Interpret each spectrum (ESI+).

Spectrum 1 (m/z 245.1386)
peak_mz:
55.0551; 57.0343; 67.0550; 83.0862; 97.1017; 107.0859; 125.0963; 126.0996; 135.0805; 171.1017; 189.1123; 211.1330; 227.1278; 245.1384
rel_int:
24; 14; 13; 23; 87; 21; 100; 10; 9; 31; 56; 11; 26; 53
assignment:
C4H7+; C3H5O+; C5H7+; C6H11+; C7H13+; C8H11+; C8H13O+; -; C9H11O+; C9H15O3+ loss of C3H6O2; C9H17O4+ loss of C3H4O; -; C12H19O4+ loss of H2O; C12H21O5+ (precursor)
Which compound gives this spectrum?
Ion formula C12H21O5+; adduct and structure open. Eluted at 2.8 min.

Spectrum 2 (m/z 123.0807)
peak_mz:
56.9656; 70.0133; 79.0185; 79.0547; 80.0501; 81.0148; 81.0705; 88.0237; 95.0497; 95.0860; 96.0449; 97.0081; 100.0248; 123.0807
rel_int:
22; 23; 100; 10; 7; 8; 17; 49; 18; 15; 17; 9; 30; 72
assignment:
-; -; C5H3O+ loss of C3H8; C6H7+ loss of C2H4O; -; -; C6H9+ loss of C2H2O; -; C6H7O+ loss of C2H4; C7H11+ loss of CO; -; -; -; C8H11O+ (precursor)
Identity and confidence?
Ion C8H11O+, likely [M+H]+ of C8H10O; structure open. Eluted at 1.5 min.

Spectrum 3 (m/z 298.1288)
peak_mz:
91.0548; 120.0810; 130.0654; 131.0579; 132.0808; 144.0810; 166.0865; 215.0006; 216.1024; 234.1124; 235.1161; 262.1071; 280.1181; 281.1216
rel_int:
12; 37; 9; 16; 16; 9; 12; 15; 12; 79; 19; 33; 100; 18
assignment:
C7H7+; C8H10N+; C9H8N+; -; C9H10N+; C10H10N+; C9H12NO2+; -; C13H14NO2+ loss of CH6O4; C13H16NO3+ loss of CH2O2 + H2O; -; C14H16NO4+ loss of 2 H2O; C14H18NO5+ loss of H2O; -
Which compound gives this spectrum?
Ion C14H20NO6+, likely [M+H]+ of C14H19NO6; structure open. Class: Carboxylic acids and derivatives. Eluted at 0.7 min.
Chance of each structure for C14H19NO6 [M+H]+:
  0.24 O=C(O)C(Cc1ccccc1)NCC1(O)OCC(O)C1O
  0.19 O=C(O)C(Cc1ccccc1)NCC(=O)C(O)C(O)CO
  0.57 none of these

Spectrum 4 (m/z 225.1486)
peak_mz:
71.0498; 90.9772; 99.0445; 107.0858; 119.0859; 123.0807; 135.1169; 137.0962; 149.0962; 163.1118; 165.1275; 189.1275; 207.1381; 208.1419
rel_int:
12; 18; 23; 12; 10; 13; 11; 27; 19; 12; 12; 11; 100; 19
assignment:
C4H7O+; -; C5H7O2+; C8H11+; C9H11+; C8H11O+; C10H15+ loss of C3H6O3; C9H13O+ loss of C4H8O2; C10H13O+ loss of C3H8O2; C11H15O+ loss of C2H6O2; C11H17O+ loss of C2H4O2; C13H17O+ loss of 2 H2O; C13H19O2+ loss of H2O; -
Best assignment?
Ion formula C13H21O3+; adduct and structure open. Eluted at 3.0 min.

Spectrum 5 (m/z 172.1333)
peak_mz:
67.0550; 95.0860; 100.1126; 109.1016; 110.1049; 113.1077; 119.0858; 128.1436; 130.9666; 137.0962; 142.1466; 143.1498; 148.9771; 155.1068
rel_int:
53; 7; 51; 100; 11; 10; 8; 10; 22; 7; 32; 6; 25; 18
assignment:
C5H7+; C7H11+ loss of C2H7NO2; -; C8H13+ loss of CH5NO2; -; -; C9H11+ loss of 2 H2O + NH3; -; -; C9H13O+ loss of H2O + NH3; -; -; -; C9H15O2+ loss of NH3
Identity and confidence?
Ion formula C9H18NO2+; adduct and structure open. Eluted at 2.9 min.

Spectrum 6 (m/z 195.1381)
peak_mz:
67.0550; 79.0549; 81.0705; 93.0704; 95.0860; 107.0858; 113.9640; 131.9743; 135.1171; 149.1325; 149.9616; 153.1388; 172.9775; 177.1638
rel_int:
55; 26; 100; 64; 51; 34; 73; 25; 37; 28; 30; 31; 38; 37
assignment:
C5H7+; C6H7+; C6H9+; C7H9+; C7H11+; C8H11+ loss of C4H8O2; -; -; C10H15+ loss of C2H4O2; C11H17+ loss of CH2O2; -; -; -; -
Which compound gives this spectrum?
Ion formula C12H19O2+; adduct and structure open. Eluted at 4.1 min.

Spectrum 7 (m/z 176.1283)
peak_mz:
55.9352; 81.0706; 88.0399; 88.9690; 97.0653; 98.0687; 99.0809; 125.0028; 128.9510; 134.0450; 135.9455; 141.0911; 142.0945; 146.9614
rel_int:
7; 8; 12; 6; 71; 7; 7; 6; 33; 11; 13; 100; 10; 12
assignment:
-; C6H9+ loss of C2H9NO3; -; -; C6H9O+ loss of C2H9NO2; -; C6H11O+ loss of C2H7NO2; -; -; -; -; C8H13O2+ loss of H2O + NH3; -; -
What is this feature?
Ion C8H18NO3+, likely [M+NH4]+ of C8H14O3; structure open. Eluted at 1.2 min.
Chance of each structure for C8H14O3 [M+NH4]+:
  0.05 5-ethyl-5-[(1R)-1-hydroxyethyl]oxolan-2-one, CCC1(C(C)O)CCC(=O)O1
  0.05 4-ethyl-5-oxohexanoic acid, CCC(CCC(=O)O)C(C)=O
  0.04 6-(1-hydroxyethyl)-5-methyloxan-2-one, CC(O)C1OC(=O)CCC1C
  0.86 none of these

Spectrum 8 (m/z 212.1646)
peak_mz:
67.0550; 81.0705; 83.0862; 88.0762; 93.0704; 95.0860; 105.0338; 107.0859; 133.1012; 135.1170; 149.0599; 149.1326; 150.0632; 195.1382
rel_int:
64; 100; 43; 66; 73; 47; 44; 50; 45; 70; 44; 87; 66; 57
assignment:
C5H7+; C6H9+; C6H11+; -; C7H9+; C7H11+; C7H5O+; C8H11+; C10H13+ loss of C2H9NO2; C10H15+ loss of C2H7NO2; -; C11H17+ loss of CH5NO2; -; C12H19O2+ loss of NH3
What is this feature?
Ion formula C12H22NO2+; adduct and structure open. Eluted at 3.7 min.

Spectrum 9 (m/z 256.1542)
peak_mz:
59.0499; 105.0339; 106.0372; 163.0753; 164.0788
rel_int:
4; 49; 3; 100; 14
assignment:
-; C7H5O+; -; C10H11O2+ loss of C3H11NO2; -
Which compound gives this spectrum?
Ion C13H22NO4+, likely [M+NH4]+ of C13H18O4; structure open. Class: Benzene and substituted derivatives. Eluted at 3.8 min.
Chance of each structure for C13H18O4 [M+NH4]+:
  0.13 1-(1-hydroxypropan-2-yloxy)propan-2-yl benzoate, CC(CO)OCC(C)OC(=O)c1ccccc1
  0.10 1-(2-hydroxypropoxy)propan-2-yl benzoate, CC(O)COCC(C)OC(=O)c1ccccc1
  0.08 2-(2-hydroxypropoxy)propyl benzoate, CC(O)COC(C)COC(=O)c1ccccc1
  0.05 2-(1-hydroxypropan-2-yloxy)propyl benzoate, CC(CO)OC(C)COC(=O)c1ccccc1
  0.64 none of these

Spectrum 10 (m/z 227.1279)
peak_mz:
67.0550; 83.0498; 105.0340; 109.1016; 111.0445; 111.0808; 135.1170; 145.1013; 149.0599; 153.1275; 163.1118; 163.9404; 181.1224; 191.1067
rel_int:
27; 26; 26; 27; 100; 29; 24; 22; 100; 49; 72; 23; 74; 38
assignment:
C5H7+; C5H7O+; C7H5O+; C8H13+; C6H7O2+; C7H11O+; C10H15+ loss of C2H4O4; C11H13+ loss of CH6O4; C9H9O2+ loss of C3H10O2; C10H17O+ loss of C2H2O3; C11H15O+ loss of CH2O2 + H2O; -; C11H17O2+ loss of CH2O2; C12H15O2+ loss of 2 H2O
Best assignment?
Ion formula C12H19O4+; adduct and structure open. Eluted at 3.2 min.

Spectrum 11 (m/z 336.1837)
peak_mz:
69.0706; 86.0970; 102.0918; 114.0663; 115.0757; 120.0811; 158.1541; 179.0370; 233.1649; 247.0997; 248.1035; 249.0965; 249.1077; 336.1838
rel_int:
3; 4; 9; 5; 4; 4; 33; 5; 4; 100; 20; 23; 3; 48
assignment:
-; -; C5H12NO+ (*CN(CC)CCO); C4H8N3O+; -; C8H10N+; C9H20NO+ (*C(C)CCCN(CC)CCO); C9H8ClN2+ (*Nc1ccnc2cc(Cl)ccc12); -; C14H16ClN2+ (*CCCC(C)Nc1ccnc2cc(Cl)ccc12); -; -; -; C18H27ClN3O+ (precursor)
What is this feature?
Hydroxychloroquine, CCN(CCO)CCCC(C)Nc1ccnc2cc(Cl)ccc12; C18H26ClN3O, [M+H]+. No standard was run. Class: Quinolines and derivatives. Eluted at 2.3 min.
Chance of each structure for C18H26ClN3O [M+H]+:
  0.97 Hydroxychloroquine, CCN(CCO)CCCC(C)Nc1ccnc2cc(Cl)ccc12
  0.03 none of these

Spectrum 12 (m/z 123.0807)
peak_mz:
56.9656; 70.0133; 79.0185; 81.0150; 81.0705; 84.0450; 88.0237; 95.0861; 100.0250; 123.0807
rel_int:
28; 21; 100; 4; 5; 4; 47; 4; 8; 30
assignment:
-; -; C5H3O+ loss of C3H8; -; C6H9+ loss of C2H2O; -; -; C7H11+ loss of CO; -; C8H11O+ (precursor)
Which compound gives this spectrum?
Ion C8H11O+, likely [M+H]+ of C8H10O; structure open. Eluted at 2.9 min.

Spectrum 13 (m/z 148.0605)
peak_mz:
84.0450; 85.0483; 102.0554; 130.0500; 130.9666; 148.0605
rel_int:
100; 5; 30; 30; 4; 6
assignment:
C4H6NO+ loss of CH2O2 + H2O; -; C4H8NO2+ loss of CH2O2; C5H8NO3+ loss of H2O; -; C5H10NO4+ (precursor)
What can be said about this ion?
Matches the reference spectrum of glutamic acid. Formula C5H9NO4, ion [M+H]+, structure NC(CCC(=O)O)C(=O)O. No standard was run, so an isomer is possible. (Carboxylic acids and derivatives). Eluted at 0.4 min.

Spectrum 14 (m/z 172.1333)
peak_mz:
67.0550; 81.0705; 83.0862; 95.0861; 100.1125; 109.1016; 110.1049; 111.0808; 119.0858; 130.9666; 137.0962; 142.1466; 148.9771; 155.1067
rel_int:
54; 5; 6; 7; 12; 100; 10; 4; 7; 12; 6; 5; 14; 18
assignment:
C5H7+; C6H9+ loss of C3H9NO2; C6H11+ loss of C3H7NO2; C7H11+ loss of C2H7NO2; -; C8H13+ loss of CH5NO2; -; C7H11O+ loss of C2H7NO; C9H11+ loss of 2 H2O + NH3; -; C9H13O+ loss of H2O + NH3; -; -; C9H15O2+ loss of NH3
Identity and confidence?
Ion C9H18NO2+, likely [M+NH4]+ of C9H14O2; structure open. Eluted at 2.3 min.

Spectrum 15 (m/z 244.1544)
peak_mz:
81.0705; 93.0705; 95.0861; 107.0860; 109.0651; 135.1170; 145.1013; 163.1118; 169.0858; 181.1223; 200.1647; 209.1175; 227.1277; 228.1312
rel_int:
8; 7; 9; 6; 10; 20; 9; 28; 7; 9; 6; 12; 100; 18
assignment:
C6H9+; C7H9+; C7H11+; C8H11+; C7H9O+; C10H15+; C11H13+ loss of CH9NO4; C11H15O+ loss of CH7NO3; C9H13O3+ loss of C3H9NO; C11H17O2+ loss of CH5NO2; C11H22NO2+ loss of CO2; C12H17O3+ loss of H2O + NH3; C12H19O4+ loss of NH3; -
Annotation?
Ion C12H22NO4+, likely [M+NH4]+ of C12H18O4; structure open. Eluted at 3.6 min.

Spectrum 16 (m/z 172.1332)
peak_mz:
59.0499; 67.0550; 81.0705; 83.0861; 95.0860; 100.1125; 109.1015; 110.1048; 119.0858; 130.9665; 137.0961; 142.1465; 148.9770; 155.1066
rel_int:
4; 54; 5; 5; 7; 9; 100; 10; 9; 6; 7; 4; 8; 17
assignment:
C3H7O+; C5H7+; C6H9+ loss of C3H9NO2; C6H11+ loss of C3H7NO2; C7H11+ loss of C2H7NO2; -; C8H13+ loss of CH5NO2; -; C9H11+ loss of 2 H2O + NH3; -; C9H13O+ loss of H2O + NH3; -; -; C9H15O2+ loss of NH3
Best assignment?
Ion C9H18NO2+, likely [M+NH4]+ of C9H14O2; structure open. Eluted at 2.5 min.

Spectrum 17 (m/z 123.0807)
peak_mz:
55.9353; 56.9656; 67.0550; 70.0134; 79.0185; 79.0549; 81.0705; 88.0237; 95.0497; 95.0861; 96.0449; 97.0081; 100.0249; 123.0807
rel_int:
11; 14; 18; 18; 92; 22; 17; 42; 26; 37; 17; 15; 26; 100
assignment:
-; -; C5H7+ loss of C3H4O; -; C5H3O+ loss of C3H8; C6H7+ loss of C2H4O; C6H9+ loss of C2H2O; -; C6H7O+ loss of C2H4; C7H11+ loss of CO; -; -; -; C8H11O+ (precursor)
What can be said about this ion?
Ion formula C8H11O+; adduct and structure open. Eluted at 1.2 min.

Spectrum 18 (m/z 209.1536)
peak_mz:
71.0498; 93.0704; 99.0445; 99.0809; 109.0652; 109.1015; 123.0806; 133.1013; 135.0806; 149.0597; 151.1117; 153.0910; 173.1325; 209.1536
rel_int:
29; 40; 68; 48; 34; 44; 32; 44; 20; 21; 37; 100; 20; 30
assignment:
C4H7O+; C7H9+; C5H7O2+; C6H11O+; C7H9O+; C8H13+; C8H11O+ loss of C5H10O; C10H13+ loss of C3H8O2; C9H11O+ loss of C4H10O; -; C10H15O+ loss of C3H6O; C9H13O2+ loss of C4H8; C13H17+ loss of 2 H2O; C13H21O2+ (precursor)
Annotation?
Ion formula C13H21O2+; adduct and structure open. Eluted at 2.5 min.

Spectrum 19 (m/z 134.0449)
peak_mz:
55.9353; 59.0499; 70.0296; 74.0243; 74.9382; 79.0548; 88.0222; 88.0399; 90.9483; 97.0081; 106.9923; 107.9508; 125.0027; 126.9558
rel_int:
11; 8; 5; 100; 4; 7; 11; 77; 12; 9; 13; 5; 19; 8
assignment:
-; C3H7O+ loss of CHNO3; C3H4NO+ loss of CH2O2 + H2O; C2H4NO2+ loss of C2H4O2; -; -; -; C3H6NO2+ loss of CH2O2; -; -; -; -; -; -
Which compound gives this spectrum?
Aspartic acid, NC(CC(=O)O)C(=O)O; C4H7NO4, [M+H]+. No standard was run. Class: Carboxylic acids and derivatives. Eluted at 1.1 min.
Chance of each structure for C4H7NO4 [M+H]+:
  0.94 Aspartic acid, NC(CC(=O)O)C(=O)O
  0.06 none of these

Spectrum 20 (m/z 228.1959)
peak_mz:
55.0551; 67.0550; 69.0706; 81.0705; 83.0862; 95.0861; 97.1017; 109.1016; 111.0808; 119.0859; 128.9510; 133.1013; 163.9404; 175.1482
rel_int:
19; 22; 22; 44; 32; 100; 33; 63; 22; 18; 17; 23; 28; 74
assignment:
C4H7+; C5H7+; C5H9+; C6H9+; C6H11+; C7H11+; C7H13+; C8H13+; C7H11O+; C9H11+; -; C10H13+ loss of C3H13NO2; -; C13H19+ loss of 2 H2O + NH3
Identity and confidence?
Ion formula C13H26NO2+; adduct and structure open. Eluted at 4.0 min.

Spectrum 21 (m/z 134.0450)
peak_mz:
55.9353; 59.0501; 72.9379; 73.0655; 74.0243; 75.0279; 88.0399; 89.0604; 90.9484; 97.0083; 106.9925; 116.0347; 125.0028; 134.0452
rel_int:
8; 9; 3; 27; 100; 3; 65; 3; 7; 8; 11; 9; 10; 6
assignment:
-; C3H7O+ loss of CHNO3; -; -; C2H4NO2+ loss of C2H4O2; -; C3H6NO2+ loss of CH2O2; -; -; -; -; C4H6NO3+ loss of H2O; -; C4H8NO4+ (precursor)
What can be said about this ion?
Aspartic acid, NC(CC(=O)O)C(=O)O; C4H7NO4, [M+H]+. No standard was run. Class: Carboxylic acids and derivatives. Eluted at 0.9 min.
Chance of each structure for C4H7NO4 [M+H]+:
  0.95 Aspartic acid, NC(CC(=O)O)C(=O)O
  0.05 none of these

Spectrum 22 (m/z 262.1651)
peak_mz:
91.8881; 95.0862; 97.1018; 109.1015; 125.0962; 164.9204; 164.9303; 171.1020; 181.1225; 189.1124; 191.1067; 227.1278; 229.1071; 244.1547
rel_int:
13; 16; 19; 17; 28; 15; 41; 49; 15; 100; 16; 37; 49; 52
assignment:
-; C7H11+; C7H13+; C8H13+; C8H13O+; -; -; C9H15O3+ loss of C3H9NO2; C11H17O2+ loss of CH7NO3; C9H17O4+ loss of C3H7NO; C12H15O2+ loss of H9NO3; C12H19O4+ loss of H2O + NH3; -; C12H22NO4+ loss of H2O
Best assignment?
Ion formula C12H24NO5+; adduct and structure open. Eluted at 3.3 min.

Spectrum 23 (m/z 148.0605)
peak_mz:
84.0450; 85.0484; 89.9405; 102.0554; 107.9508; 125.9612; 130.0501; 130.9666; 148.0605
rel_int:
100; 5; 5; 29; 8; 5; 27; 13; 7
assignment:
C4H6NO+ loss of CH2O2 + H2O; -; -; C4H8NO2+ loss of CH2O2; -; -; C5H8NO3+ loss of H2O; -; C5H10NO4+ (precursor)
Which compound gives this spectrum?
[M+H]+ of glutamic acid (C5H9NO4); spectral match. NC(CCC(=O)O)C(=O)O. (Carboxylic acids and derivatives). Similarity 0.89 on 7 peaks. Eluted at 0.6 min.

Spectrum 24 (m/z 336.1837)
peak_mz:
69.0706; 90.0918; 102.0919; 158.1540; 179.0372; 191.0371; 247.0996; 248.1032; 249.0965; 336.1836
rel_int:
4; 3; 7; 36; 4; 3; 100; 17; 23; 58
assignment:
C5H9+; C4H12NO+ (*N(CC)CCO); C5H12NO+ (*CN(CC)CCO); C9H20NO+ (*C(C)CCCN(CC)CCO); C9H8ClN2+ (*Nc1ccnc2cc(Cl)ccc12); C10H8ClN2+; C14H16ClN2+ (*CCCC(C)Nc1ccnc2cc(Cl)ccc12); -; -; C18H27ClN3O+ (precursor)
What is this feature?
Level 2: Hydroxychloroquine | C18H26ClN3O | [M+H]+ | CCN(CCO)CCCC(C)Nc1ccnc2cc(Cl)ccc12. Class: Organoheterocyclic compounds > Quinolines and derivatives. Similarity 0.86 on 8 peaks. Eluted at 2.1 min.

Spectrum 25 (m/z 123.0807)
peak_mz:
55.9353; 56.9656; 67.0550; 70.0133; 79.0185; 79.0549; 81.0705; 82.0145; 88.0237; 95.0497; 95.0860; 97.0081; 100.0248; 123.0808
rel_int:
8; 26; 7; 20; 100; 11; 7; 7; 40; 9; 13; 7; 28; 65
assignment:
-; -; C5H7+ loss of C3H4O; -; C5H3O+ loss of C3H8; C6H7+ loss of C2H4O; C6H9+ loss of C2H2O; -; -; C6H7O+ loss of C2H4; C7H11+ loss of CO; -; -; C8H11O+ (precursor)
What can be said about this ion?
Ion C8H11O+, likely [M+H]+ of C8H10O; structure open. Eluted at 1.9 min.

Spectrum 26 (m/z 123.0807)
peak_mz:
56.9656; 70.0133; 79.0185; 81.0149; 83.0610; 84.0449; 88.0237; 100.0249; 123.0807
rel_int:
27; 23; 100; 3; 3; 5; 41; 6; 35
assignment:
-; -; C5H3O+ loss of C3H8; -; -; -; -; -; C8H11O+ (precursor)
Which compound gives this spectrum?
Ion C8H11O+, likely [M+H]+ of C8H10O; structure open. Eluted at 3.6 min.

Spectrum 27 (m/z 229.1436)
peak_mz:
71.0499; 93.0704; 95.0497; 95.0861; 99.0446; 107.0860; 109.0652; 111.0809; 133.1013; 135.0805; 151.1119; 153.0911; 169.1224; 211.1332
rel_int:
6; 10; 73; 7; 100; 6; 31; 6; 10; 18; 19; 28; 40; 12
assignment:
C4H7O+; C7H9+; C6H7O+; C7H11+; C5H7O2+; C8H11+; C7H9O+; C7H11O+; C10H13+ loss of C2H8O4; C9H11O+ loss of C3H10O3; C10H15O+ loss of C2H6O3; C9H13O2+ loss of C3H8O2; C10H17O2+ loss of C2H4O2; C12H19O3+ loss of H2O
Identity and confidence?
Ion C12H21O4+, likely [M+H]+ of C12H20O4; structure open. Eluted at 2.3 min.

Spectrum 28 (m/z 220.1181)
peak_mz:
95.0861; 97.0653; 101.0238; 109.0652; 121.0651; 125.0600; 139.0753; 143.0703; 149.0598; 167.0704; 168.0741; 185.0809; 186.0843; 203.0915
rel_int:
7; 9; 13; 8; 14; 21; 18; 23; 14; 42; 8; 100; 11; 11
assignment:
C7H11+; C6H9O+; C4H5O3+; C7H9O+; C8H9O+ loss of CH9NO4; C7H9O2+ loss of C2H9NO3; C8H11O2+ loss of CH7NO3; C7H11O3+ loss of C2H7NO2; C9H9O2+ loss of H9NO3; C9H11O3+ loss of 2 H2O + NH3; -; C9H13O4+ loss of H2O + NH3; -; C9H15O5+ loss of NH3
What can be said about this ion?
Ion C9H18NO5+, likely [M+NH4]+ of C9H14O5; structure open. Eluted at 0.8 min.
Chance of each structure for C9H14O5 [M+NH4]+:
  0.04 3-hydroxy-4-(6-oxooxan-2-yl)butanoic acid, O=C(O)CC(O)CC1CCCC(=O)O1
  0.04 4-oxononanedioic acid, O=C(O)CCCCC(=O)CCC(=O)O
  0.03 O=C(O)CCC1CCC(CC(=O)O)O1 (in silico)
  0.89 none of these

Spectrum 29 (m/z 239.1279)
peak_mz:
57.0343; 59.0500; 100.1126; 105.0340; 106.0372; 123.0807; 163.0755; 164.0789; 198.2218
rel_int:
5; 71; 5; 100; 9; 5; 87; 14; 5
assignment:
C3H5O+; C3H7O+; -; C7H5O+; -; C8H11O+; C10H11O2+ loss of C3H8O2; -; -
Which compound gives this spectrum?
Ion C13H19O4+, likely [M+H]+ of C13H18O4; structure open. Class: Benzene and substituted derivatives. Eluted at 3.9 min.
Chance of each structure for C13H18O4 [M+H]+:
  0.05 1-(1-hydroxypropan-2-yloxy)propan-2-yl benzoate, CC(CO)OCC(C)OC(=O)c1ccccc1
  0.04 3-(3-hydroxypropoxy)propyl benzoate, O=C(OCCCOCCCO)c1ccccc1
  0.03 1-(2-hydroxypropoxy)propan-2-yl benzoate, CC(O)COCC(C)OC(=O)c1ccccc1
  0.88 none of these

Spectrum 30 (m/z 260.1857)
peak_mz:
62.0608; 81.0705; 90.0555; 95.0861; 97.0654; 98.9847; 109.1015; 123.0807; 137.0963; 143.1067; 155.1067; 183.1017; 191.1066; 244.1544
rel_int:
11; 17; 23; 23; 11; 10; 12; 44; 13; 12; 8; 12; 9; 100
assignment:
-; C6H9+; -; C7H11+; C6H9O+; -; C8H13+; C8H11O+; C9H13O+; C8H15O2+; C9H15O2+; C10H15O3+ loss of C3H11NO; -; C12H22NO4+ loss of CH4
Best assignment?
Ion formula C13H26NO4+; adduct and structure open. Eluted at 3.3 min.

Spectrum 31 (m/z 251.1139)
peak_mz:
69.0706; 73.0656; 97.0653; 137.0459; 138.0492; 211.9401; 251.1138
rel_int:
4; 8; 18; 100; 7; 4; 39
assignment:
C5H9+; C4H9O+; C6H9O+; C5H5N4O+; -; -; C11H15N4O3+ (precursor)
What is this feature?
Ion C11H15N4O3+, likely [M+H]+ of C11H14N4O3; structure open. Eluted at 0.7 min.
Chance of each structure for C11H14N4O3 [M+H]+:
  0.18 O=C(O)CCCCCn1cnc2c(=O)[nH]cnc21 (in silico)
  0.06 Aristeromycin M, CC1CC(n2cnc3c(=O)[nH]cnc32)C(O)C1O
  0.76 none of these

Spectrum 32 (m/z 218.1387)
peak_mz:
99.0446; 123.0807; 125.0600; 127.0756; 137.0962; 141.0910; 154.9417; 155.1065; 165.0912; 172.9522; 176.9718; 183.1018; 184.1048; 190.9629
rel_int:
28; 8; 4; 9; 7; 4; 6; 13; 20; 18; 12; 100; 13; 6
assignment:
C5H7O2+; C8H11O+ loss of C2H9NO3; C7H9O2+ loss of C3H11NO2; C7H11O2+ loss of C3H9NO2; C9H13O+ loss of CH7NO3; C8H13O2+ loss of C2H7NO2; -; C9H15O2+ loss of CH5NO2; C10H13O2+ loss of 2 H2O + NH3; -; -; C10H15O3+ loss of H2O + NH3; -; -
Identity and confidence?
Ion C10H20NO4+, likely [M+NH4]+ of C10H16O4; structure open. Eluted at 1.6 min.
Chance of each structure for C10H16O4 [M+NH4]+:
  0.29 6,9-dioxo-decanoic acid, CC(=O)CCC(=O)CCCCC(=O)O
  0.71 none of these

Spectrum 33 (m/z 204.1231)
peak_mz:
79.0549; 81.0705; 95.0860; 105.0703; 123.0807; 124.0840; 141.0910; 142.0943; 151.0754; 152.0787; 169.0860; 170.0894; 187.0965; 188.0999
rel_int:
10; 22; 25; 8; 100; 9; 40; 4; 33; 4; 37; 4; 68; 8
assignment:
C6H7+; C6H9+; C7H11+; C8H9+ loss of CH9NO4; C8H11O+ loss of CH7NO3; -; C8H13O2+ loss of CH5NO2; -; C9H11O2+ loss of 2 H2O + NH3; -; C9H13O3+ loss of H2O + NH3; -; C9H15O4+ loss of NH3; -
Annotation?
Ion formula C9H18NO4+; adduct and structure open. Eluted at 2.4 min.

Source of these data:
Sample origin: Homo sapiens
Instrument: Q Exactive
Study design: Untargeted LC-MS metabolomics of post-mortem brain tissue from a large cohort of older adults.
This injection: material: brain tissue
Project: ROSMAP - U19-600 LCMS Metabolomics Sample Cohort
